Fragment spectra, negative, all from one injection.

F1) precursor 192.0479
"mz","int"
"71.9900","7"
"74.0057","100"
C10H10NOS-; most likely C10H11NOS as [M-H]-. No structure assigned.
Annotated peaks: 71.9900 C2H2NS-; 74.0057 C2H4NS-
Possible structures for C10H11NOS [M-H]- (probability): 20% N-ethanethioyl-2-phenylacetamide, CC(=S)NC(=O)Cc1ccccc1; 10% O=C(Cc1ccccc1)NC=CS (in silico); 70% none of these

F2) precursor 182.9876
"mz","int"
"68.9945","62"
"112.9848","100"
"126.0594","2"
The ion is C3HF6O2-.
Annotated peaks: 68.9945 CF3-; 112.9848 C2F3O2-

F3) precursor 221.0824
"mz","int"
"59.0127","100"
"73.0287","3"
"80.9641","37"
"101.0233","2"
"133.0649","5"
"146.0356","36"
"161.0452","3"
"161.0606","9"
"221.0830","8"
The ion is C12H13O4-.
Annotated peaks: 59.0127 C2H3O2-; 133.0649 C9H9O-; 146.0356 C9H6O2-•

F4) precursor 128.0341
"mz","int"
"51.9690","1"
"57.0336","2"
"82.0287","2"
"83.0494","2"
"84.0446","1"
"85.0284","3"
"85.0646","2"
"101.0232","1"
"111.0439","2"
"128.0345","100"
The ion is C5H6NO3-.
Annotated peaks: 57.0336 C3H5O-; 82.0287 C4H4NO-; 84.0446 C4H6NO-; 85.0284 C4H5O2-; 101.0232 C4H5O3-; 128.0345 C5H6NO3- (precursor)

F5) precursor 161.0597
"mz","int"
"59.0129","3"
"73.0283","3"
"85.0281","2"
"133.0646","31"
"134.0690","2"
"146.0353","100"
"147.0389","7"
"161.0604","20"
The ion is C10H9O2-.
Annotated peaks: 133.0646 C9H9O-; 146.0353 C9H6O2-•; 161.0604 C10H9O2- (precursor)

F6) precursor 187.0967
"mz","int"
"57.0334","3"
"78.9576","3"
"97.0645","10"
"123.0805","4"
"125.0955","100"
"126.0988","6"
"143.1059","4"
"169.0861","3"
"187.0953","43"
Azelaic acid, C9H16O4, [M-H]-, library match (level 2). SMILES O=C(O)CCCCCCCC(=O)O Shorthand FA 9:1;O2.
Annotated peaks: 57.0334 C3H5O-; 97.0645 C6H9O-; 123.0805 C8H11O-; 125.0955 C8H13O-; 143.1059 C8H15O2-; 169.0861 C9H13O3-; 187.0953 C9H15O4- (precursor)

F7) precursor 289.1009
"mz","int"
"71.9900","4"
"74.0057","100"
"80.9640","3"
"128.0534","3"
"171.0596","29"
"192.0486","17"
C15H17N2O2S-; most likely C15H18N2O2S as [M-H]-. No structure assigned.
Annotated peaks: 71.9900 C2H2NS-; 74.0057 C2H4NS-
Possible structures for C15H18N2O2S [M-H]- (probability): 20% CC1(C)CN2C(=O)C(NC(=O)Cc3ccccc3)C2S1 (in silico); 80% none of these

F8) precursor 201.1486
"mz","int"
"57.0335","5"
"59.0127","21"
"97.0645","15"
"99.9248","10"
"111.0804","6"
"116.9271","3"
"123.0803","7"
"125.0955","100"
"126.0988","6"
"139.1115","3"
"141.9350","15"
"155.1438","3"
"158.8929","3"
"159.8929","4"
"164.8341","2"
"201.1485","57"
The ion is C11H21O3-.
Annotated peaks: 57.0335 C3H5O-; 59.0127 C2H3O2-; 97.0645 C6H9O-; 111.0804 C7H11O-; 123.0803 C8H11O-; 125.0955 C8H13O-; 201.1485 C11H21O3- (precursor)

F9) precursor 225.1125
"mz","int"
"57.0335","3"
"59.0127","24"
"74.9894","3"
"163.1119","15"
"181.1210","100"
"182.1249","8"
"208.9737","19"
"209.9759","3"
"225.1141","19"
C12H17O4-; most likely C12H18O4 as [M-H]-. No structure assigned.
Annotated peaks: 59.0127 C2H3O2-; 163.1119 C11H15O-; 181.1210 C11H17O2-

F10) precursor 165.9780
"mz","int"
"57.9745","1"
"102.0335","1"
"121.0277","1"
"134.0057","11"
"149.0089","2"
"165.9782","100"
Best structure, with high confidence: 2-Mercaptobenzothiazole, Sc1nc2ccccc2s1 (C7H5NS2, [M-H]-).
Annotated peaks: 57.9745 CNS-; 102.0335 C7H4N-; 134.0057 C7H4NS-; 165.9782 C7H4NS2- (precursor)
Possible structures for C7H5NS2 [M-H]- (probability): 91% 2-Mercaptobenzothiazole, Sc1nc2ccccc2s1; 9% none of these

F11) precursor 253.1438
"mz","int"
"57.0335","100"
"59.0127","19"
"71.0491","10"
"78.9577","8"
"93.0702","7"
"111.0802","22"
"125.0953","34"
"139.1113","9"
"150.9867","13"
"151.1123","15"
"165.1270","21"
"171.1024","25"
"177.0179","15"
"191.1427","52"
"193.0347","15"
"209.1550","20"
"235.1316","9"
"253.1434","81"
The ion is C14H21O4-.
Annotated peaks: 57.0335 C3H5O-; 59.0127 C2H3O2-; 71.0491 C4H7O-; 93.0702 C7H9-; 111.0802 C7H11O-; 125.0953 C8H13O-; 139.1113 C9H15O-; 151.1123 C10H15O-; 165.1270 C11H17O-; 191.1427 C13H19O-; 235.1316 C14H19O3-; 253.1434 C14H21O4- (precursor)

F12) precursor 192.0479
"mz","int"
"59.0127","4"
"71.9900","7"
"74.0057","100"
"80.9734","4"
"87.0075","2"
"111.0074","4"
C10H10NOS-; most likely C10H11NOS as [M-H]-. No structure assigned.
Annotated peaks: 71.9900 C2H2NS-; 74.0057 C2H4NS-
Possible structures for C10H11NOS [M-H]- (probability): 20% N-ethanethioyl-2-phenylacetamide, CC(=S)NC(=O)Cc1ccccc1; 10% O=C(Cc1ccccc1)NC=CS (in silico); 70% none of these

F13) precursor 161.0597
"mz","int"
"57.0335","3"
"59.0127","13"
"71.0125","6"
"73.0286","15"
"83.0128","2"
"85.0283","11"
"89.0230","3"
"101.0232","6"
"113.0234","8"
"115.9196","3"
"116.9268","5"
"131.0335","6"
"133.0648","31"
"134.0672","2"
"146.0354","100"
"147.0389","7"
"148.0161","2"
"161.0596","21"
The ion is C10H9O2-.
Annotated peaks: 59.0127 C2H3O2-; 71.0125 C3H3O2-; 73.0286 C3H5O2-; 85.0283 C4H5O2-; 133.0648 C9H9O-; 146.0354 C9H6O2-•; 161.0596 C10H9O2- (precursor)

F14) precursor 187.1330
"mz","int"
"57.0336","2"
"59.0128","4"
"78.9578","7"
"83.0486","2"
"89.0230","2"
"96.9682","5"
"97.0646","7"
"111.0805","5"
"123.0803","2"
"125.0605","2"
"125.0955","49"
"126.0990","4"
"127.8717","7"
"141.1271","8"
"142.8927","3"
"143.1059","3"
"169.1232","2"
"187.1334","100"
The ion is C10H19O3-.
Annotated peaks: 57.0336 C3H5O-; 59.0128 C2H3O2-; 83.0486 C5H7O-; 97.0646 C6H9O-; 111.0805 C7H11O-; 123.0803 C8H11O-; 125.0955 C8H13O-; 141.1271 C9H17O-; 143.1059 C8H15O2-; 187.1334 C10H19O3- (precursor)

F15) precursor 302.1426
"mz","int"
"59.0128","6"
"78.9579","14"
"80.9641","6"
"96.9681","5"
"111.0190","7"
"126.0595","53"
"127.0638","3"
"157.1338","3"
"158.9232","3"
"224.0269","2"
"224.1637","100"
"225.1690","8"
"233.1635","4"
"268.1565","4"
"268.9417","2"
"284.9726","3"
C14H24NO4S-; most likely C14H25NO4S as [M-H]-. No structure assigned.
Annotated peaks: 59.0128 C2H3O2-; 80.9641 HO3S-; 224.1637 C13H22NO2-

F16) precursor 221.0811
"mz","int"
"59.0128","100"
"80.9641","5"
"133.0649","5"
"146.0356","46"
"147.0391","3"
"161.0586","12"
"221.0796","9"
The ion is C12H13O4-.
Annotated peaks: 59.0128 C2H3O2-; 133.0649 C9H9O-; 146.0356 C9H6O2-•; 161.0586 C10H9O2-; 221.0796 C12H13O4- (precursor)

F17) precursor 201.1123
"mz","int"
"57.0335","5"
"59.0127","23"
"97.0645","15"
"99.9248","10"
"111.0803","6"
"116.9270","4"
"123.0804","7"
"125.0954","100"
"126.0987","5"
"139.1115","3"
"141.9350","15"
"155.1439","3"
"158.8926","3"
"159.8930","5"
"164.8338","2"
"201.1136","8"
The ion is C10H17O4-.
Annotated peaks: 57.0335 C3H5O-; 59.0127 C2H3O2-; 97.0645 C6H9O-; 111.0803 C7H11O-; 123.0804 C8H11O-; 125.0954 C8H13O-

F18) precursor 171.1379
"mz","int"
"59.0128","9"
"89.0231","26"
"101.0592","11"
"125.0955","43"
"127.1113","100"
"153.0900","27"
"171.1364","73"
C10H19O2-; most likely C10H20O2 as [M-H]-. No structure assigned.
Annotated peaks: 59.0128 C2H3O2-; 101.0592 C5H9O2-; 125.0955 C8H13O-; 127.1113 C8H15O-; 171.1364 C10H19O2- (precursor)

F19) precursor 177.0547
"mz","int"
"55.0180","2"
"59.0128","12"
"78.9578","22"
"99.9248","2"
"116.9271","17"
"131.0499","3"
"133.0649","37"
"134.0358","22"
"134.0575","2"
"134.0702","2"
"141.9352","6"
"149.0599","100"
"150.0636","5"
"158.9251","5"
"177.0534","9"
The ion is C10H9O3-.
Annotated peaks: 59.0128 C2H3O2-; 133.0649 C9H9O-; 134.0358 C8H6O2-•; 149.0599 C9H9O2-; 177.0534 C10H9O3- (precursor)

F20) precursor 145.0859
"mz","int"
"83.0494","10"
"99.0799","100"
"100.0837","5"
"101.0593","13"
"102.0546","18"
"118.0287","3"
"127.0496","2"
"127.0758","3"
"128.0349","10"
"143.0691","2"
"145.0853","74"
The ion is C7H13O3-.
Annotated peaks: 83.0494 C5H7O-; 99.0799 C6H11O-; 101.0593 C5H9O2-; 145.0853 C7H13O3- (precursor)

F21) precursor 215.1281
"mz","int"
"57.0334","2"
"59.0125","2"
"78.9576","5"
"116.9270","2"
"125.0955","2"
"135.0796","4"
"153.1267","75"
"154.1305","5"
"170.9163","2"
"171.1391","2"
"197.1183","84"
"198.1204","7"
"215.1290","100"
Neutral formula C11H20O4 ([M-H]-); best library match Undecanedioic acid, SMILES O=C(O)CCCCCCCCCC(=O)O. Shorthand FA 11:1;O2. No standard was run, so an isomer is possible.
Annotated peaks: 57.0334 C3H5O-; 125.0955 C8H13O-; 153.1267 C10H17O-; 215.1290 C11H19O4- (precursor)

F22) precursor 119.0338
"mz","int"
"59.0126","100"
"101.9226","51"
The ion is C4H7O4-.
Annotated peaks: 59.0126 C2H3O2-

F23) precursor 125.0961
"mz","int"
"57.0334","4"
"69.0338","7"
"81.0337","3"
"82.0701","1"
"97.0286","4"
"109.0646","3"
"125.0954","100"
C8H13O-; most likely C8H14O as [M-H]-. No structure assigned.
Annotated peaks: 57.0334 C3H5O-; 69.0338 C4H5O-; 81.0337 C5H5O-; 109.0646 C7H9O-; 125.0954 C8H13O- (precursor)
Possible structures for C8H14O [M-H]- (probability): 20% 5,5-dimethylcyclohexen-1-ol, CC1(C)CCC=C(O)C1; 19% 6-methylhepta-1,5-dien-2-ol, C=C(O)CCC=C(C)C; 4% 3,5-dimethylcyclohexanone, CC1CC(=O)CC(C)C1; 57% none of these

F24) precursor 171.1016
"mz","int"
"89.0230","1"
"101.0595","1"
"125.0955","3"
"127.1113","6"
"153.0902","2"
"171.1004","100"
The ion is C9H15O3-.
Annotated peaks: 89.0230 C3H5O3-; 101.0595 C5H9O2-; 125.0955 C8H13O-; 127.1113 C8H15O-; 153.0902 C9H13O2-; 171.1004 C9H15O3- (precursor)

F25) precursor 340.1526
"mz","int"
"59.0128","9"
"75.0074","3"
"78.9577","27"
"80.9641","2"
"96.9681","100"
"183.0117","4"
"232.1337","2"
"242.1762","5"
C13H27NO7P-; most likely C13H28NO7P as [M-H]-. No structure assigned.
Annotated peaks: 59.0128 C2H3O2-; 78.9577 O3P-; 96.9681 H2O4P-

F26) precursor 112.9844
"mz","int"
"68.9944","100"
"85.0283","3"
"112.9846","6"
The ion is C2F3O2-. May be an in-source fragment.
Annotated peaks: 68.9944 CF3-; 112.9846 C2F3O2- (precursor)

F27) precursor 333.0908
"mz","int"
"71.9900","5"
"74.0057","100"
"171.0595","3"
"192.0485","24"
C16H18N2O4S, seen as [M-H]-. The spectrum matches Penicillin G, c1ccc(CC(=O)NC2C(=O)N3C2SC(C)(C)C3C(=O)O)cc1 (MSI level 2). A positional isomer or stereoisomer could give the same spectrum.
Annotated peaks: 71.9900 C2H2NS-; 74.0057 C2H4NS-

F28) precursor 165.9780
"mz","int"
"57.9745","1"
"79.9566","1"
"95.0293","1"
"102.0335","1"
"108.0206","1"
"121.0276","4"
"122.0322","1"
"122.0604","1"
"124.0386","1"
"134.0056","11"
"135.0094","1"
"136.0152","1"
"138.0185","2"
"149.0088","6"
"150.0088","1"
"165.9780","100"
Best structure, with high confidence: 2-Mercaptobenzothiazole, Sc1nc2ccccc2s1 (C7H5NS2, [M-H]-).
Annotated peaks: 57.9745 CNS-; 102.0335 C7H4N-; 134.0056 C7H4NS-; 165.9780 C7H4NS2- (precursor)
Possible structures for C7H5NS2 [M-H]- (probability): 100% 2-Mercaptobenzothiazole, Sc1nc2ccccc2s1; 0% none of these

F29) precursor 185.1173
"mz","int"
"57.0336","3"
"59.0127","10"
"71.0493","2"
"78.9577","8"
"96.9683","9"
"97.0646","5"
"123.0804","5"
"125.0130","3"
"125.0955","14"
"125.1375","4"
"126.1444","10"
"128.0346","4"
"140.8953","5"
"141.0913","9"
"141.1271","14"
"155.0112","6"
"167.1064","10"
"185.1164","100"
The ion is C10H17O3-.
Annotated peaks: 57.0336 C3H5O-; 59.0127 C2H3O2-; 71.0493 C4H7O-; 97.0646 C6H9O-; 123.0804 C8H11O-; 125.0955 C8H13O-; 141.0913 C8H13O2-; 141.1271 C9H17O-; 167.1064 C10H15O2-; 185.1164 C10H17O3- (precursor)

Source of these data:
Organism listed for the study: Rattus norvegicus
Instrument: Thermo Q Exactive HF-X Orbitrap
Method: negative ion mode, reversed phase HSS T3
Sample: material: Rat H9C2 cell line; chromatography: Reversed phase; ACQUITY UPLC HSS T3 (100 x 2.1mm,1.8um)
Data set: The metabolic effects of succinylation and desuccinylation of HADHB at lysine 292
